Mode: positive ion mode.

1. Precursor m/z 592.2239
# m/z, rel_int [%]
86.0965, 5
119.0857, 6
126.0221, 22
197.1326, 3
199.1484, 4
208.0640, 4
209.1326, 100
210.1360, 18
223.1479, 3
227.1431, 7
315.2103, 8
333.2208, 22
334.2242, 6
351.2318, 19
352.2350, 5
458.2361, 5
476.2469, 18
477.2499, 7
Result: Composition C26H42NO10S2+; not identified further. Estimated probability 0.90. Retention 3.1 min.
Fragment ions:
- 351.2318 C24H31O2+
- 333.2208 C24H29O+
- 315.2103 C24H27+
- 227.1431 C16H19O+
- 209.1326 C16H17+
- 199.1484 C15H19+
- 126.0221 C2H8NO3S+
- 119.0857 C9H11+
- 86.0965 C5H12N+

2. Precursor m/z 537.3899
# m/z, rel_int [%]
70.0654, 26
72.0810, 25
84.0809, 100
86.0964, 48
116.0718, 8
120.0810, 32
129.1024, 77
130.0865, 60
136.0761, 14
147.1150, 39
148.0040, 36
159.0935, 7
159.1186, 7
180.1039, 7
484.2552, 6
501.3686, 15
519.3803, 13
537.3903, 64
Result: Ion C30H53N2O6+, likely [M+H]+ of C30H52N2O6; structure open. Estimated probability 0.95. Retention 3.1 min.
Candidates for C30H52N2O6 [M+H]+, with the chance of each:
- 7% Lys-bMCA, CC(CCC(=O)NC(CCCCN)C(=O)O)C1CCC2C3C(O)C(O)C4CC(O)CCC4(C)C3CCC12C (in silico)
- 5% Lys-CA, CC(CCC(=O)NC(CCCCN)C(=O)O)C1CCC2C3C(O)CC4CC(O)CCC4(C)C3CC(O)C12C
- 88% something else
Fragment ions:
- 537.3903 precursor
- 519.3803 C30H51N2O5+
- 501.3686 C30H49N2O4+
- 136.0761 C8H10NO+
- 130.0865 C6H12NO2+
- 129.1024 C6H13N2O+
- 120.0810 C8H10N+
- 116.0718 C5H10NO2+
- 86.0964 C5H12N+
- 84.0809 C5H10N+
- 72.0810 C4H10N+
- 70.0654 C4H8N+

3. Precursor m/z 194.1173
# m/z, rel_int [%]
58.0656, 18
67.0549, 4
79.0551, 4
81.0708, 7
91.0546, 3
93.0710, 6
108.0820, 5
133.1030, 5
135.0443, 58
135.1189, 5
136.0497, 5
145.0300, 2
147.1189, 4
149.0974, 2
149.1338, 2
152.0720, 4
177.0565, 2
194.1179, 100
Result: Composition C11H16NO2+; not identified further. Estimated probability 1.00. Retention 3.0 min.
Candidates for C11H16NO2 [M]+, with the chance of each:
- 30% (4-carboxyphenyl)methyl-trimethylazanium, C[N+](C)(C)Cc1ccc(C(=O)O)cc1
- 70% something else
Fragment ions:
- 194.1179 precursor
- 149.0974 C10H13O+
- 135.0443 C8H7O2+
- 108.0820 C7H10N+
- 93.0710 C7H9+
- 91.0546 C7H7+
- 81.0708 C6H9+
- 79.0551 C6H7+
- 67.0549 C5H7+
- 58.0656 C3H8N+

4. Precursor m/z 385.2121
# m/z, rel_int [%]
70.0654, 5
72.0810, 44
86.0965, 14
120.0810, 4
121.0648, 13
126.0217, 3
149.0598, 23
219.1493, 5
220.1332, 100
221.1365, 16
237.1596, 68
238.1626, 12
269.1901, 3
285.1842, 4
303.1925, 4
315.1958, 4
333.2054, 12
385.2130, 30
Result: Composition C22H29N2O4+; not identified further. Estimated probability 0.98. Retention 3.1 min.
Fragment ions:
- 385.2130 precursor
- 237.1596 C13H21N2O2+
- 220.1332 C13H18NO2+
- 219.1493 C13H19N2O+
- 149.0598 C9H9O2+
- 121.0648 C8H9O+
- 120.0810 C8H10N+
- 86.0965 C5H12N+
- 72.0810 C4H10N+
- 70.0654 C4H8N+

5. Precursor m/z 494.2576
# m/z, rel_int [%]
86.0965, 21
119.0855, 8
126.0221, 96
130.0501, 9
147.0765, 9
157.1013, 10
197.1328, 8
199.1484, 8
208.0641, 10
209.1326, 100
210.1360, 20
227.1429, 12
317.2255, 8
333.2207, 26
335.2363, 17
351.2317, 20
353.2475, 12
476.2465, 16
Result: Ion formula probably C26H40NO6S+. Estimated probability 0.53. Retention 3.2 min.
Fragment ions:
- 476.2465 C26H38NO5S+
- 353.2475 C24H33O2+
- 351.2317 C24H31O2+
- 335.2363 C24H31O+
- 333.2207 C24H29O+
- 317.2255 C24H29+
- 227.1429 C16H19O+
- 209.1326 C16H17+
- 208.0641 C7H14NO4S+
- 199.1484 C15H19+
- 197.1328 C15H17+
- 157.1013 C12H13+
- 130.0501 C5H8NO3+
- 126.0221 C2H8NO3S+
- 119.0855 C9H11+
- 86.0965 C5H12N+

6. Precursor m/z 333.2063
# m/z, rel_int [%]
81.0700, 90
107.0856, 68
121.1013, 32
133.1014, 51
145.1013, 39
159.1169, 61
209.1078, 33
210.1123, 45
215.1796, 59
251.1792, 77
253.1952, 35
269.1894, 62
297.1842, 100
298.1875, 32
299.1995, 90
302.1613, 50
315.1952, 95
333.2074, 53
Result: Composition C20H29O4+; not identified further. Estimated probability 1.00. Retention 3.2 min.
Fragment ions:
- 333.2074 precursor
- 315.1952 C20H27O3+
- 297.1842 C20H25O2+
- 269.1894 C19H25O+
- 253.1952 C19H25+
- 251.1792 C19H23+
- 215.1796 C16H23+
- 159.1169 C12H15+
- 145.1013 C11H13+
- 133.1014 C10H13+
- 121.1013 C9H13+
- 107.0856 C8H11+
- 81.0700 C6H9+

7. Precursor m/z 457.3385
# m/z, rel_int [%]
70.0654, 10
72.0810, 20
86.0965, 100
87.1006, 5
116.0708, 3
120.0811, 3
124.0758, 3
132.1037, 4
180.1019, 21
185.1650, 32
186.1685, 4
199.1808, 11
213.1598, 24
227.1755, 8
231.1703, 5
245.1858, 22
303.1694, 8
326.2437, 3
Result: Ion C23H45N4O5+, likely [M+H]+ of C23H44N4O5; structure open. Estimated probability 0.99. Retention 3.0 min.
Fragment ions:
- 245.1858 C12H25N2O3+
- 231.1703 C11H23N2O3+
- 227.1755 C12H23N2O2+
- 213.1598 C11H21N2O2+
- 199.1808 C11H23N2O+
- 185.1650 C10H21N2O+
- 180.1019 C10H14NO2+
- 86.0965 C5H12N+
- 72.0810 C4H10N+
- 70.0654 C4H8N+

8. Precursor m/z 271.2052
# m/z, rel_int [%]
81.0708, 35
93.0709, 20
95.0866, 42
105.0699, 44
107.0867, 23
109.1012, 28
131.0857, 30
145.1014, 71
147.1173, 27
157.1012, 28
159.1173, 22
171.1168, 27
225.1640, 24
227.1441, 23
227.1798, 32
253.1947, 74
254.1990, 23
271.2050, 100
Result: Level 4: C19H27O+. Retention 3.2 min.
Fragment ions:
- 271.2050 precursor
- 253.1947 C19H25+
- 227.1798 C17H23+
- 227.1441 C16H19O+
- 225.1640 C17H21+
- 171.1168 C13H15+
- 159.1173 C12H15+
- 157.1012 C12H13+
- 147.1173 C11H15+
- 145.1014 C11H13+
- 131.0857 C10H11+
- 109.1012 C8H13+
- 107.0867 C8H11+
- 105.0699 C8H9+
- 95.0866 C7H11+
- 93.0709 C7H9+
- 81.0708 C6H9+

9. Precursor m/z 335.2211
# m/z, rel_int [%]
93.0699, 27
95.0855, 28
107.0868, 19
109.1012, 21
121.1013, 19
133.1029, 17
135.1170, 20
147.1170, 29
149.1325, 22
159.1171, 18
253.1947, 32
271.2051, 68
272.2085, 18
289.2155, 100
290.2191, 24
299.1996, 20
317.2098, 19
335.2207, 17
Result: Ion C20H31O4+, likely [M+H]+ of C20H30O4; structure open. Estimated probability 0.94. Retention 3.4 min.
Candidates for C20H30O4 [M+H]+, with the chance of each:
- 17% Agathic acid, C=C1CCC2C(C)(C(=O)O)CCCC2(C)C1CCC(C)=CC(=O)O
- 11% C=CC1(C)CC(O)C2(CCC3C(C)(C(=O)O)CCCC3(C)C2=O)C1
- 7% CC1(C(=O)O)CCCC2(C)C3CCC4CC3(CCC12)CC4C(=O)O
- 65% something else
Fragment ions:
- 335.2207 precursor
- 317.2098 C20H29O3+
- 299.1996 C20H27O2+
- 289.2155 C19H29O2+
- 271.2051 C19H27O+
- 253.1947 C19H25+
- 159.1171 C12H15+
- 149.1325 C11H17+
- 147.1170 C11H15+
- 135.1170 C10H15+
- 121.1013 C9H13+
- 109.1012 C8H13+
- 107.0868 C8H11+
- 95.0855 C7H11+
- 93.0699 C7H9+

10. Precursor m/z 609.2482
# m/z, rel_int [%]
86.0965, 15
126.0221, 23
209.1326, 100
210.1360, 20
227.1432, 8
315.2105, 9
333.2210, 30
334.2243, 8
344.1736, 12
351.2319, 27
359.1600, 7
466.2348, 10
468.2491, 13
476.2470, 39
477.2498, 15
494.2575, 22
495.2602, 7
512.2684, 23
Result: Ion C26H45N2O10S2+, likely [M+NH4]+ of C26H41NO10S2; structure open. Estimated probability 0.93. Retention 3.2 min.
Fragment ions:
- 512.2684 C26H42NO7S+
- 494.2575 C23H44NO6S2+
- 227.1432 C16H19O+
- 126.0221 C2H8NO3S+
- 86.0965 C5H12N+

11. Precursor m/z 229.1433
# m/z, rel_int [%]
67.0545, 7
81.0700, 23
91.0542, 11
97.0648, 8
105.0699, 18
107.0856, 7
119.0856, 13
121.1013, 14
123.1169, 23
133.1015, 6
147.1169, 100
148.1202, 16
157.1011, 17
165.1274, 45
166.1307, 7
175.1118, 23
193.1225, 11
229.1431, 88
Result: Composition C12H21O4+; not identified further. Estimated probability 1.00. Retention 2.9 min.
Fragment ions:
- 229.1431 precursor
- 193.1225 C12H17O2+
- 175.1118 C12H15O+
- 165.1274 C11H17O+
- 157.1011 C12H13+
- 147.1169 C11H15+
- 133.1015 C10H13+
- 123.1169 C9H15+
- 121.1013 C9H13+
- 119.0856 C9H11+
- 107.0856 C8H11+
- 105.0699 C8H9+
- 97.0648 C6H9O+
- 91.0542 C7H7+
- 81.0700 C6H9+
- 67.0545 C5H7+

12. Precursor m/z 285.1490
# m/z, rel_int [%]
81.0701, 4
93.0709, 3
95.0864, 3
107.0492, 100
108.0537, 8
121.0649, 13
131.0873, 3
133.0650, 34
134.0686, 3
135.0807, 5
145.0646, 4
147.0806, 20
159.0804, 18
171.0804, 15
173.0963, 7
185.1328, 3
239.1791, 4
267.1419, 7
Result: Composition C18H21O3+; not identified further. Estimated probability 1.00. Retention 3.2 min.
Fragment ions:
- 173.0963 C12H13O+
- 171.0804 C12H11O+
- 159.0804 C11H11O+
- 147.0806 C10H11O+
- 145.0646 C10H9O+
- 135.0807 C9H11O+
- 133.0650 C9H9O+
- 121.0649 C8H9O+
- 107.0492 C7H7O+

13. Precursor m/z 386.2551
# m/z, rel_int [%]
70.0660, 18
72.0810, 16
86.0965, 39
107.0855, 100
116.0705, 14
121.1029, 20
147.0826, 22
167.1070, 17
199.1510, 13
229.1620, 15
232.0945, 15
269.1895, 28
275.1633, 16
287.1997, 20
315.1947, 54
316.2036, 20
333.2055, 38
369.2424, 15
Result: Composition C20H36NO6+; not identified further. Estimated probability 0.98. Retention 3.2 min.
Fragment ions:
- 333.2055 C20H29O4+
- 316.2036 C20H28O3+•
- 315.1947 C20H27O3+
- 287.1997 C19H27O2+
- 275.1633 C17H23O3+
- 269.1895 C19H25O+
- 167.1070 C10H15O2+
- 107.0855 C8H11+

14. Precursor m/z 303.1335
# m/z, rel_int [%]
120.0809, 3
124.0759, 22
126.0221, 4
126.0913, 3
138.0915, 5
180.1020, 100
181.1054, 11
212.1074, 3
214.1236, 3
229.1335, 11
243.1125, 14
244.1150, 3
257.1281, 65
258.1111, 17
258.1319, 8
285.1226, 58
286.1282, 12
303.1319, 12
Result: Composition C16H19N2O4+; not identified further. Estimated probability 0.99. Retention 3.1 min.
Fragment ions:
- 303.1319 precursor
- 285.1226 C16H17N2O3+
- 258.1111 C15H16NO3+
- 257.1281 C15H17N2O2+
- 243.1125 C14H15N2O2+
- 229.1335 C14H17N2O+
- 180.1020 C10H14NO2+
- 138.0915 C8H12NO+
- 124.0759 C7H10NO+

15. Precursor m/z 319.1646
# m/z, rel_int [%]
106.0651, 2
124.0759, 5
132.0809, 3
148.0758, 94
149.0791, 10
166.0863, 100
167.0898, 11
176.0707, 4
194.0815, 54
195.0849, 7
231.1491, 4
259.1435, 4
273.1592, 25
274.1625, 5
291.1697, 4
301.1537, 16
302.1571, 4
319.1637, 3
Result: Ion C17H23N2O4+, likely [M+H]+ of C17H22N2O4; structure open. Estimated probability 0.96. Retention 3.0 min.
Fragment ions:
- 319.1637 precursor
- 301.1537 C17H21N2O3+
- 291.1697 C16H23N2O3+
- 273.1592 C16H21N2O2+
- 231.1491 C14H19N2O+
- 194.0815 C10H12NO3+
- 166.0863 C9H12NO2+
- 148.0758 C9H10NO+
- 124.0759 C7H10NO+

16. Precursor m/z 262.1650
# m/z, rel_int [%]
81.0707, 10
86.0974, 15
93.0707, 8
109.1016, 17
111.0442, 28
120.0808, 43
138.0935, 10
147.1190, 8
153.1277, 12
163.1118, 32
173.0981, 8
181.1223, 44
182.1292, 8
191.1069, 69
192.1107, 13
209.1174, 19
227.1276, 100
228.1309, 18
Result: Composition C12H24NO5+; not identified further. Estimated probability 1.00. Retention 3.1 min.
Fragment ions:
- 227.1276 C12H19O4+
- 209.1174 C12H17O3+
- 191.1069 C12H15O2+
- 181.1223 C11H17O2+
- 163.1118 C11H15O+
- 153.1277 C10H17O+
- 111.0442 C6H7O2+
- 109.1016 C8H13+
- 93.0707 C7H9+
- 81.0707 C6H9+

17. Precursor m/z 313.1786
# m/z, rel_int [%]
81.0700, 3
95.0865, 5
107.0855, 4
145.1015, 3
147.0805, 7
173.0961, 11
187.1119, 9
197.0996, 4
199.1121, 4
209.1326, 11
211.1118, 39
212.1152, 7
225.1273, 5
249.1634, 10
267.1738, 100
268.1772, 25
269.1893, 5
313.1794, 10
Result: Composition C20H25O3+; not identified further. Estimated probability 1.00. Retention 3.3 min.
Fragment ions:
- 313.1794 precursor
- 269.1893 C19H25O+
- 267.1738 C19H23O+
- 249.1634 C19H21+
- 225.1273 C16H17O+
- 211.1118 C15H15O+
- 209.1326 C16H17+
- 187.1119 C13H15O+
- 173.0961 C12H13O+
- 147.0805 C10H11O+
- 95.0865 C7H11+

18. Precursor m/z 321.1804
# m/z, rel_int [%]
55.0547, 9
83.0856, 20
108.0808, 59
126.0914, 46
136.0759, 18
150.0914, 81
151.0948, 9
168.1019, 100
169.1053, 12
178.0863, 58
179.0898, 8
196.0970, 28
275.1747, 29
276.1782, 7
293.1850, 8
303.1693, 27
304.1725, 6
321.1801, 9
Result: Composition C17H25N2O4+; not identified further. Estimated probability 1.00. Retention 3.2 min.
Fragment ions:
- 321.1801 precursor
- 303.1693 C17H23N2O3+
- 293.1850 C16H25N2O3+
- 275.1747 C16H23N2O2+
- 196.0970 C10H14NO3+
- 178.0863 C10H12NO2+
- 168.1019 C9H14NO2+
- 150.0914 C9H12NO+
- 136.0759 C8H10NO+
- 126.0914 C7H12NO+
- 108.0808 C7H10N+
- 83.0856 C6H11+
- 55.0547 C4H7+

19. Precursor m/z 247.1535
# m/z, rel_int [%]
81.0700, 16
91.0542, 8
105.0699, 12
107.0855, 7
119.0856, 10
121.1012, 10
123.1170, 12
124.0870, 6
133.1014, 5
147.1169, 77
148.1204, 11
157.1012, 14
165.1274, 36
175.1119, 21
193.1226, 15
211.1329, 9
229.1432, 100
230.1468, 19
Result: Ion C12H23O5+, likely [M+H]+ of C12H22O5; structure open. Estimated probability 0.99. Retention 2.9 min.
Candidates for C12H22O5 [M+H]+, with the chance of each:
- 30% 3-hydroxydodecanedioic acid, O=C(O)CCCCCCCCC(O)CC(=O)O
- 8% 6-hydroxydodecanedioic acid, O=C(O)CCCCCC(O)CCCCC(=O)O
- 5% 5-hydroxydodecanedioic acid, O=C(O)CCCCCCC(O)CCCC(=O)O
- 57% something else
Fragment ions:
- 229.1432 C12H21O4+
- 211.1329 C12H19O3+
- 193.1226 C12H17O2+
- 175.1119 C12H15O+
- 165.1274 C11H17O+
- 157.1012 C12H13+
- 147.1169 C11H15+
- 133.1014 C10H13+
- 123.1170 C9H15+
- 121.1012 C9H13+
- 119.0856 C9H11+
- 107.0855 C8H11+
- 105.0699 C8H9+
- 91.0542 C7H7+
- 81.0700 C6H9+

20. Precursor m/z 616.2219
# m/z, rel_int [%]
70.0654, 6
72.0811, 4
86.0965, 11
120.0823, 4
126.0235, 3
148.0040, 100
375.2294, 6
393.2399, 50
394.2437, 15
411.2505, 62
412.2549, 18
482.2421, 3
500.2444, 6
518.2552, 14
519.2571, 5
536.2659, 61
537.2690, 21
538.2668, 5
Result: Ion C26H43NNaO10S2+, likely [M+Na]+ of C26H43NO10S2; structure open. Estimated probability 0.99. Retention 3.3 min.
Candidates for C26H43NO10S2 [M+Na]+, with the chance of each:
- 7% CC(CCC(=O)NCCS(=O)(=O)O)C1CCC2C3C(=O)CC4CC(OS(=O)(=O)O)CCC4(C)C3CC(O)C12C (in silico)
- 4% CC(CCC(=O)NCCS(=O)(=O)O)C1CCC2C3C(OS(=O)(=O)O)CC4CC(=O)CCC4(C)C3CC(O)C12C (in silico)
- 89% something else
Fragment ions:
- 536.2659 C26H43NNaO7S+
- 518.2552 C26H41NNaO6S+
- 411.2505 C24H36NaO4+
- 86.0965 C5H12N+
- 72.0811 C4H10N+
- 70.0654 C4H8N+

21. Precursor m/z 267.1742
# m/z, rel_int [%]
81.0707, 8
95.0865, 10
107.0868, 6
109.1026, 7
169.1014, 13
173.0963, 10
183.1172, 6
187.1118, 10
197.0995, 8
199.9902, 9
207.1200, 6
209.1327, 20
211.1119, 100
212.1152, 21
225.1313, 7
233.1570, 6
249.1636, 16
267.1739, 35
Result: Composition C19H23O+; not identified further. Estimated probability 0.99. Retention 3.3 min.
Fragment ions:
- 267.1739 precursor
- 249.1636 C19H21+
- 211.1119 C15H15O+
- 209.1327 C16H17+
- 187.1118 C13H15O+
- 183.1172 C14H15+
- 173.0963 C12H13O+
- 169.1014 C13H13+
- 95.0865 C7H11+
- 81.0707 C6H9+

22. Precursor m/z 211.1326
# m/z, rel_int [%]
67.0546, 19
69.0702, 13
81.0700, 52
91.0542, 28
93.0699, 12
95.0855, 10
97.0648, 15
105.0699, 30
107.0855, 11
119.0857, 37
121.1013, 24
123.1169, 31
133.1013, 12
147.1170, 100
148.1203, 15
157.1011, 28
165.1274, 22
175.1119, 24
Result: Composition C12H19O3+; not identified further. May be an in-source fragment. Estimated probability 1.00. Retention 2.9 min.
Fragment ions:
- 175.1119 C12H15O+
- 165.1274 C11H17O+
- 157.1011 C12H13+
- 147.1170 C11H15+
- 133.1013 C10H13+
- 123.1169 C9H15+
- 121.1013 C9H13+
- 119.0857 C9H11+
- 107.0855 C8H11+
- 105.0699 C8H9+
- 97.0648 C6H9O+
- 95.0855 C7H11+
- 93.0699 C7H9+
- 91.0542 C7H7+
- 81.0700 C6H9+
- 69.0702 C5H9+
- 67.0546 C5H7+

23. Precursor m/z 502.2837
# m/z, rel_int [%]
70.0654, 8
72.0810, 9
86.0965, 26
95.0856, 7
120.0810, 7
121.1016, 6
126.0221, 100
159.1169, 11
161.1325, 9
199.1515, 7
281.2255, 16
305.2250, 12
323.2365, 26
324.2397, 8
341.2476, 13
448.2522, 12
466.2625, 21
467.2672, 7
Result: Ion C25H44NO7S+, likely [M+H]+ of C25H43NO7S; structure open. Estimated probability 0.97. Retention 2.9 min.
Candidates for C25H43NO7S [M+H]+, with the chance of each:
- 13% CC(CC(=O)NCCS(=O)(=O)O)C1CCC2C3C(O)C(O)C4CC(O)CCC4(C)C3CCC12C (in silico)
- 6% CC(CC(=O)NCCS(=O)(=O)O)C1CCC2C3C(O)CC4CC(O)CCC4(C)C3CC(O)C12C
- 3% CC12CCC(O)CC1CC(O)C1C2CCC2(C)C(C(CO)CC(=O)NCCS(=O)(=O)O)CCC12 (in silico)
- 78% something else
Fragment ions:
- 466.2625 C25H40NO5S+
- 448.2522 C25H38NO4S+
- 341.2476 C23H33O2+
- 323.2365 C23H31O+
- 305.2250 C23H29+
- 199.1515 C12H23S+
- 161.1325 C12H17+
- 159.1169 C12H15+
- 126.0221 C2H8NO3S+
- 121.1016 C9H13+
- 120.0810 C8H10N+
- 95.0856 C7H11+
- 86.0965 C5H12N+
- 72.0810 C4H10N+
- 70.0654 C4H8N+

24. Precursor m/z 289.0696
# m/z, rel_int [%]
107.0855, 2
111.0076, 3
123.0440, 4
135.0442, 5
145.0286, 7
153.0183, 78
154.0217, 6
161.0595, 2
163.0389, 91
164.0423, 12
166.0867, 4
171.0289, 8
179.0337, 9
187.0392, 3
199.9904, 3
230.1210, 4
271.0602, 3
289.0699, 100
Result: Putatively Eriodictyol (C15H12O6, [M+H]+): O=C1CC(c2ccc(O)c(O)c2)Oc2cc(O)cc(O)c21 The isomer 3-(3,4-Dihydroxyphenyl)-1-(2,4,6-trihydroxyphenyl)prop-2-en-1-one (O=C(C=Cc1ccc(O)c(O)c1)c1c(O)cc(O)cc1O) fits about as well. Retention 3.3 min.
Fragment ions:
- 289.0699 precursor
- 271.0602 C15H11O5+
- 187.0392 C11H7O3+
- 179.0337 C9H7O4+
- 171.0289 C7H7O5+
- 163.0389 C9H7O3+
- 161.0595 C10H9O2+
- 153.0183 C7H5O4+
- 145.0286 C9H5O2+
- 135.0442 C8H7O2+
- 123.0440 C7H7O2+
- 111.0076 C5H3O3+

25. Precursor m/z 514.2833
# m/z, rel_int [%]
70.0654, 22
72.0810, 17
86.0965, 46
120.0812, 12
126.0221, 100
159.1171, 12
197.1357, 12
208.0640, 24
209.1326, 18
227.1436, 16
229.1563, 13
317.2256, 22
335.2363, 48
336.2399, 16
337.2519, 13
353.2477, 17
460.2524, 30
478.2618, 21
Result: Ion C26H44NO7S+, likely [M+H]+ of C26H43NO7S; structure open. Class: Steroids and steroid derivatives. Estimated probability 0.91. Retention 3.1 min.
Candidates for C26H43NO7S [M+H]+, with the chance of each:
- 18% 7-oxo-taurodeoxycholate, CC(CCC(=O)NCCS(=O)(=O)O)C1CCC2C3C(=O)CC4CC(O)CCC4(C)C3CC(O)C12C
- 4% CC(CCC(=O)NCCS(=O)(=O)O)C1CCC2C3C(=O)C(O)C4CC(O)CCC4(C)C3CCC12C (in silico)
- 3% CC(CCC(=O)NCCS(=O)(=O)O)C1CC(O)C2=C3CCC4CC(O)CCC4(C)C3CC(O)C21C (in silico)
- 75% something else
Fragment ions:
- 478.2618 C26H40NO5S+
- 460.2524 C26H38NO4S+
- 353.2477 C24H33O2+
- 337.2519 C24H33O+
- 335.2363 C24H31O+
- 317.2256 C24H29+
- 227.1436 C16H19O+
- 209.1326 C16H17+
- 208.0640 C7H14NO4S+
- 197.1357 C12H21S+
- 159.1171 C12H15+
- 126.0221 C2H8NO3S+
- 120.0812 C8H10N+
- 86.0965 C5H12N+
- 72.0810 C4H10N+
- 70.0654 C4H8N+

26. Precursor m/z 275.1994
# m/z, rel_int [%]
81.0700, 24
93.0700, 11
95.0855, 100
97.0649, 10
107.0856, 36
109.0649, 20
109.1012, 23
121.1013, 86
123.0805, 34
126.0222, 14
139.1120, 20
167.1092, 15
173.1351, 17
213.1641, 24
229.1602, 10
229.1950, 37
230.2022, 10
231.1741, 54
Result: Composition C18H27O2+; not identified further. Estimated probability 1.00. Retention 3.3 min.
Fragment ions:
- 231.1741 C16H23O+
- 229.1950 C17H25+
- 229.1602 C16H21O+
- 213.1641 C16H21+
- 139.1120 C9H15O+
- 123.0805 C8H11O+
- 121.1013 C9H13+
- 109.1012 C8H13+
- 109.0649 C7H9O+
- 107.0856 C8H11+
- 97.0649 C6H9O+
- 95.0855 C7H11+
- 93.0700 C7H9+
- 81.0700 C6H9+

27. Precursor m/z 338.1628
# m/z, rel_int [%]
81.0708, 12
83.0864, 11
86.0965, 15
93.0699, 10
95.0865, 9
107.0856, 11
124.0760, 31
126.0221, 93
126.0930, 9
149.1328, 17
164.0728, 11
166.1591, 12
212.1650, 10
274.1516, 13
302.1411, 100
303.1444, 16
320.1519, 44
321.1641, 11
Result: Ion C14H28NO6S+, likely [M+H]+ of C14H27NO6S; structure open. Estimated probability 0.92. Retention 3.1 min.
Candidates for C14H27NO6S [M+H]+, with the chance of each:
- 18% O=C(O)CCCCCCCCCCC(=O)NCCS(=O)(=O)O (in silico)
- 82% something else
Fragment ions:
- 320.1519 C14H26NO5S+
- 302.1411 C14H24NO4S+
- 212.1650 C12H22NO2+
- 166.1591 C11H20N+
- 164.0728 C6H14NO2S+
- 149.1328 C11H17+
- 126.0221 C2H8NO3S+
- 124.0760 C7H10NO+
- 107.0856 C8H11+
- 95.0865 C7H11+
- 93.0699 C7H9+
- 86.0965 C5H12N+
- 83.0864 C6H11+
- 81.0708 C6H9+

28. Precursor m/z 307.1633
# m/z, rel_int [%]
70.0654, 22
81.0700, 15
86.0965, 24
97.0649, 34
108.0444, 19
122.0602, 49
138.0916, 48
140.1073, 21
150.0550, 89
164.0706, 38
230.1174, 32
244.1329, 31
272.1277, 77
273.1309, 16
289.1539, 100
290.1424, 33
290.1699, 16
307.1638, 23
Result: Composition C16H23N2O4+; not identified further. Estimated probability 0.98. Retention 3.0 min.
Fragment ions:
- 307.1638 precursor
- 289.1539 C16H21N2O3+
- 272.1277 C16H18NO3+
- 244.1329 C15H18NO2+
- 230.1174 C14H16NO2+
- 164.0706 C9H10NO2+
- 150.0550 C8H8NO2+
- 140.1073 C8H14NO+
- 138.0916 C8H12NO+
- 122.0602 C7H8NO+
- 108.0444 C6H6NO+
- 97.0649 C6H9O+
- 86.0965 C5H12N+
- 81.0700 C6H9+
- 70.0654 C4H8N+

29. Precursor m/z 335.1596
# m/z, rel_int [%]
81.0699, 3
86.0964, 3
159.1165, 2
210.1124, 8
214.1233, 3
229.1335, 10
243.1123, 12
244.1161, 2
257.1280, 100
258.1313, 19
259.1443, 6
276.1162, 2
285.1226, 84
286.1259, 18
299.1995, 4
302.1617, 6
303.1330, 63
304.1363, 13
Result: Ion C17H23N2O5+, likely [M+H]+ of C17H22N2O5; structure open. Estimated probability 0.98. Retention 3.1 min.
Fragment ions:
- 303.1330 C16H19N2O4+
- 285.1226 C16H17N2O3+
- 259.1443 C15H19N2O2+
- 257.1280 C15H17N2O2+
- 243.1123 C14H15N2O2+
- 229.1335 C14H17N2O+
- 210.1124 C11H16NO3+

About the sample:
Organism: Mus musculus
Instrument: Q-Exactive
Preparation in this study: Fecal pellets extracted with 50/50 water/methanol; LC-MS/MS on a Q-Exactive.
Sample: cage: 5; latitude and longitude as deposited: 32.84 N, 117.26 W; treatment: intermittent hypoxia (IHH); genotype: LDLR knockout; dose: 6 weeks; extract: 50/50 water/methanol; setting: In chamber; medium: high-fat diet; material: feces; time: collection 2
Data set: Mouse Fecal Metabolites
Accession: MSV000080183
